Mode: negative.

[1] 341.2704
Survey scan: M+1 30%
> 40 %: 323.260 [C20H35O3- (loss of H2O)]; 341.271 [precursor]
10–40 %: 216.856; 279.270 [C19H35O- (loss of CH2O3)]
≤ 10 %: 59.013; 71.013; 89.024; 119.034; 184.017; 185.008; 216.990; 251.270; 252.988; 253.964; 260.999; 273.000; 280.985; 297.281; 300.992; 320.997
C20H37O4-; most likely C20H38O4 as [M-H]-. No structure assigned. RT = 2.6 min.
Structure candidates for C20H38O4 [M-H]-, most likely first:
0.19 Eicosanedioic acid, O=C(O)CCCCCCCCCCCCCCCCCCC(=O)O
0.81 other

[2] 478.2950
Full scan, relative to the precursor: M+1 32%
> 40 %: 281.249 [C18H33O2-]
10–40 %: 125.872; 126.880; 405.107
≤ 10 %: 78.958; 140.011; 141.867; 155.883; 157.863; 168.891; 196.038 [C5H11NO5P-]; 478.295 [precursor]
Fragments are those of a lysophosphatidylethanolamine. Mass fits LPE 18:1, C23H46NO7P, as [M-H]-. RT = 3.7 min

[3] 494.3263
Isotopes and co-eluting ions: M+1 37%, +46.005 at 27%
> 40 %: 269.249 [C17H33O2-]
≤ 10 %: 78.958; 168.043; 215.275; 222.850; 224.069; 494.325 [precursor]
C24H49NO7P-; most likely C24H50NO7P as [M-H]-. No structure assigned. Class: Glycerophospholipids. RT = 3.8 min

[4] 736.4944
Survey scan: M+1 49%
> 40 %: 253.218 [C16H29O2-]; 275.203 [C18H27O2-]
10–40 %: 78.958
≤ 10 %: 59.013; 60.929; 168.042; 231.212 [C17H27-]; 277.220 [C18H29O2-]; 488.356; 702.287
C41H71NO8P-; most likely C41H72NO8P as [M-H]-. No structure assigned. Class: Glycerophospholipids. RT = 8.0 min.
Structure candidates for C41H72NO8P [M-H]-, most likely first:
0.25 CCC=CCC=CCC=CCC=CCCCCC(=O)OC(COC(=O)CCCCCCCC=CCCCCCC)COP(=O)(O)OCCN(C)C
0.12 CCC=CCC=CCC=CCC=CCCCCC(=O)OCC(COP(=O)(O)OCCN(C)C)OC(=O)CCCCCCCC=CCCCCCC
0.63 other

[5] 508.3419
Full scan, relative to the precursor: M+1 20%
> 40 %: 283.265 [C18H35O2-]
≤ 10 %: 78.958; 152.995; 168.043; 224.070 [C7H15NO5P-]; 242.080; 508.341 [precursor]
C25H51NO7P-; most likely C25H52NO7P as [M-H]-. No structure assigned. Class: Glycerophospholipids. RT = 4.7 min.
Structure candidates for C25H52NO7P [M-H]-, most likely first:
0.47 CCCCCCCCCCCCCCCCCC(=O)OCC(O)COP(=O)(O)OCCN(C)C
0.53 other

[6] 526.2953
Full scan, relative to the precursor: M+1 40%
> 40 %: 216.235 [C13H30NO-]; 329.249 [C22H33O2-]
10–40 %: 59.013; 78.958; 214.048; 216.210; 285.260 [C21H33-]
≤ 10 %: 115.143; 140.011; 190.077; 196.038 [C5H11NO5P-]; 231.213 [C17H27-]; 305.733; 485.829
lysophosphatidylethanolamine; LPE 22:5; C27H46NO7P; [M-H]-. RT = 3.0 min

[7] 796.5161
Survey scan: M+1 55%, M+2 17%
> 40 %: 253.218 [C16H29O2-]; 275.202 [C18H27O2-]
10–40 %: 60.929; 251.203 [C16H27O2-]
≤ 10 %: 57.908; 88.879; 118.054; 168.044 [C4H11NO4P-]; 224.068; 277.218 [C18H29O2-]; 285.744; 289.964; 478.297 [C23H45NO7P-]; 702.436 [C36H65NO10P- (loss of C7H10)]; 736.490
C43H75NO10P-; most likely C42H74NO8P as [M+HCOO]-. No structure assigned. Class: Glycerophospholipids. RT = 7.9 min

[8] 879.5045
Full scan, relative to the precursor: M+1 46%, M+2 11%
> 40 %: 78.958; 152.995; 241.012; 279.234 [C18H31O2-]
10–40 %: 96.969; 223.002 [C6H8O7P-]; 277.218 [C18H29O2-]; 301.219 [C20H29O2-]; 301.710; 303.234 [C20H31O2-]; 327.234 [C22H31O2-]; 328.238; 879.506 [precursor]
≤ 10 %: 90.995; 230.292; 438.705; 464.230; 701.909; 736.116
[M-H]- of PI 38:7, C47H77O13P (rule-based lipid annotation). RT = 7.9 min

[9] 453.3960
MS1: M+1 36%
> 40 %: 453.396 [precursor]
10–40 %: 391.396 [C27H51O- (loss of CH2O3)]; 435.385 [C28H51O3- (loss of H2O)]
≤ 10 %: 125.872; 127.870; 159.860; 218.983; 372.991; 408.126; 409.118; 409.404
C28H53O4-; most likely C28H54O4 as [M-H]-. No structure assigned. Class: Fatty Acyls. RT = 6.2 min

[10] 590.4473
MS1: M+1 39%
> 40 %: 350.238 [C17H36NO4S-]; 590.447 [precursor]
10–40 %: 215.108; 392.249 [C19H38NO5S-]
≤ 10 %: 60.908; 79.956; 80.964; 121.921; 279.788; 326.372; 333.212 [C17H33O4S-]; 365.342
C32H64NO6S-; most likely C32H65NO6S as [M-H]-. No structure assigned. Class: Fatty Acyls. RT = 7.4 min

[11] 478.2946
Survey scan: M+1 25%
> 40 %: 253.218 [C16H29O2-]
≤ 10 %: 78.958; 168.043; 224.070 [C7H15NO5P-]; 272.035; 301.704; 478.297 [precursor]
C23H45NO7P-; most likely C23H46NO7P as [M-H]-. No structure assigned. Class: Glycerophospholipids. RT = 2.4 min.
Structure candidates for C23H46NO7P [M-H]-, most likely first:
0.15 CCCCCCC=CCCCCCCCC(=O)OCC(O)COP(=O)(O)OCCN(C)C (in silico)
0.85 other

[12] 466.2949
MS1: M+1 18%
> 40 %: 269.249 [C17H33O2-]
10–40 %: 125.873; 162.838; 196.037; 215.813; 393.106
≤ 10 %: 78.958; 126.880; 140.011; 141.867; 146.938; 155.883; 157.862; 164.835; 168.891; 466.291 [precursor]
lysophosphatidylethanolamine; LPE 17:0; C22H46NO7P; [M-H]-. RT = 4.2 min

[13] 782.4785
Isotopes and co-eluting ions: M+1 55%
> 40 %: 275.203 [C18H27O2-]; 283.244 [C21H31-]; 327.232 [C15H36O5P-]
10–40 %: 59.013; 78.958; 91.918; 140.011; 162.839; 196.039 [C5H11NO5P-]; 229.196; 301.218 [C20H29O2-]; 438.970; 454.237
phosphatidylethanolamine; PE 20:5_20:5; C45H70NO8P; [M-H]-. RT = 7.9 min

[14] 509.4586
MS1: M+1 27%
> 40 %: 509.459 [precursor]
10–40 %: 60.929; 447.458 [C31H59O- (loss of CH2O3)]; 491.448 [C32H59O3- (loss of H2O)]
≤ 10 %: 221.027; 246.286
The ion is C32H61O4-. Class: Fatty Acyls. RT = 7.8 min

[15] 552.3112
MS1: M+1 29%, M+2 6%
> 40 %: 283.244 [C21H31-]; 327.234 [C22H31O2-]
10–40 %: 59.013; 78.958; 168.043 [C4H11NO4P-]; 224.069; 229.196; 242.081 [C7H17NO6P-]
≤ 10 %: 121.101; 152.995; 208.118; 224.048; 229.221; 260.923; 343.287; 472.328; 552.310 [precursor]
The ion is C29H47NO7P-. Class: Glycerophospholipids. RT = 2.2 min

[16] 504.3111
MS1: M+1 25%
> 40 %: 279.233 [C18H31O2-]
≤ 10 %: 78.958; 224.069; 242.080; 504.309 [precursor]
C25H47NO7P-; most likely C25H48NO7P as [M-H]-. No structure assigned. Class: Glycerophospholipids. RT = 2.5 min.
Structure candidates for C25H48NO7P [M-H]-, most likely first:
0.13 CCCCCC=CCC=CCCCCCCCC(=O)OCC(O)COP(=O)(O)OCCN(C)C (in silico)
0.13 CCCCCC=CCC=CCCCCCCCC(=O)OC(CO)COP(=O)(O)OCCN(C)C
0.74 other

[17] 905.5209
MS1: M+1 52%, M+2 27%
> 40 %: 78.958; 215.842; 215.869; 241.013 [C6H10O8P-]; 279.234 [C18H31O2-]
10–40 %: 96.969; 142.132; 152.995; 320.039; 327.233 [C22H31O2-]; 589.097; 836.091; 905.514 [precursor]
[M-H]- of PI 18:2_22:6, C49H79O13P (rule-based lipid annotation). RT = 8.2 min

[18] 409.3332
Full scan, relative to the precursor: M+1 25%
> 40 %: 409.333 [precursor]
10–40 %: 215.061; 365.344 [C24H45O2- (loss of CO2)]; 391.323 [C25H43O3- (loss of H2O)]
≤ 10 %: 60.924; 78.958; 85.038; 96.959; 126.880; 152.995; 215.035; 255.235 [C16H31O2-]; 312.099; 347.333 [C24H43O- (loss of CH2O3)]; 348.993; 367.324 [C23H43O3- (loss of C2H2O)]; 368.982; 388.992
C25H45O4-; most likely C25H46O4 as [M-H]-. No structure assigned. Class: Fatty Acyls. RT = 3.3 min

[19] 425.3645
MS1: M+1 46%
> 40 %: 363.364 [C25H47O- (loss of CH2O3)]; 407.354 [C26H47O3- (loss of H2O)]; 425.364 [precursor]
10–40 %: 162.893
≤ 10 %: 54.959; 60.921; 60.924; 96.959; 96.965; 144.871; 145.891; 146.867; 161.894; 201.169; 301.703; 356.025; 359.287; 364.986; 381.377; 385.001; 405.010; 407.299
The ion is C26H49O4-. Class: Fatty Acyls. RT = 5.0 min.
Structure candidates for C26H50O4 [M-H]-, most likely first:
0.10 Hexacosanedioate, O=C(O)CCCCCCCCCCCCCCCCCCCCCCCCC(=O)O
0.03 2-icosan-2-ylhexanedioic acid, CCCCCCCCCCCCCCCCCCC(C)C(CCCC(=O)O)C(=O)O
0.03 2-(16-methylheptadecyl)octanedioic acid, CC(C)CCCCCCCCCCCCCCCC(CCCCCC(=O)O)C(=O)O
0.84 other

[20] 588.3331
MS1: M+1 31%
> 40 %: 215.248; 303.234 [C20H31O2-]
10–40 %: 215.223; 528.310
≤ 10 %: 60.895; 125.873; 162.838; 242.081 [C7H17NO6P-]; 396.170; 511.155
Fragments are those of a lysophosphatidylcholine. Mass fits LPC 20:4, C28H50NO7P, as [M+HCOO]-. The chain is known only by its carbons and double bonds. RT = 2.4 min

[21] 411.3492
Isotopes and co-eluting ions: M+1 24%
> 40 %: 393.338 [C25H45O3- (loss of H2O)]; 411.349 [precursor]
10–40 %: 349.349 [C24H45O- (loss of CH2O3)]
≤ 10 %: 158.846; 218.985; 219.009; 350.988; 370.993; 390.994
C25H47O4-; most likely C25H48O4 as [M-H]-. No structure assigned. Class: Fatty Acyls. RT = 4.6 min

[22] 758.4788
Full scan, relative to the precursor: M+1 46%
> 40 %: 277.218 [C18H29O2-]; 301.218 [C20H29O2-]
10–40 %: 78.958; 140.011 [C6H4O4-•]; 196.038 [C5H11NO5P-]; 219.001; 257.229 [C19H29-]
≤ 10 %: 59.013; 101.012; 279.316; 293.751; 474.265 [C23H41NO7P-]; 489.266; 519.607; 711.557
Lipid: PE 18:3_20:5 (C43H70NO8P, [M-H]-). RT = 8.1 min

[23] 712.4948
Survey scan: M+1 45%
> 40 %: 227.202 [C14H27O2-]; 277.218 [C18H29O2-]
≤ 10 %: 60.929; 60.933; 78.958; 168.043; 224.069; 251.201; 253.218; 703.171
C39H71NO8P-; most likely C39H72NO8P as [M-H]-. No structure assigned. Class: Glycerophospholipids. RT = 8.4 min.
Structure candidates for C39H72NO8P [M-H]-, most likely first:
0.25 CCC=CCC=CCC=CCCCCCCCC(=O)OC(COC(=O)CCCCCCCCCCCCC)COP(=O)(O)OCCN(C)C
0.15 CCC=CCC=CCC=CCCCCCCCC(=O)OCC(COP(=O)(O)OCCN(C)C)OC(=O)CCCCCCCCCCCCC
0.60 other

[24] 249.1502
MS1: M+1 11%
> 40 %: 249.150 [precursor]
10–40 %: 205.160 [C14H21O- (loss of CO2)]
≤ 10 %: 93.033; 219.136; 228.989
C15H21O3-; most likely C15H22O3 as [M-H]-. No structure assigned. RT = 2.4 min

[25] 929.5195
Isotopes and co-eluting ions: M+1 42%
> 40 %: 78.958; 241.013 [C6H10O8P-]; 283.245 [C21H31-]; 303.233; 702.855; 929.512 [precursor]
10–40 %: 140.995; 149.961; 152.994; 183.075; 223.002 [C6H8O7P-]; 308.190; 327.235 [C22H31O2-]; 381.775; 417.868; 702.964; 883.407; 915.052
Fragments are those of a phosphatidylinositol. Mass fits PI 20:4_22:6, C51H79O13P, as [M-H]-. RT = 7.8 min

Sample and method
Sample origin: Danio rerio
MS platform: Thermo Q Exactive HF-X Orbitrap
Material: muscle
Genotype: wild type
Time: 4 weeks
Method: reversed phase C18, positive/negative switching, lipidomics
Sample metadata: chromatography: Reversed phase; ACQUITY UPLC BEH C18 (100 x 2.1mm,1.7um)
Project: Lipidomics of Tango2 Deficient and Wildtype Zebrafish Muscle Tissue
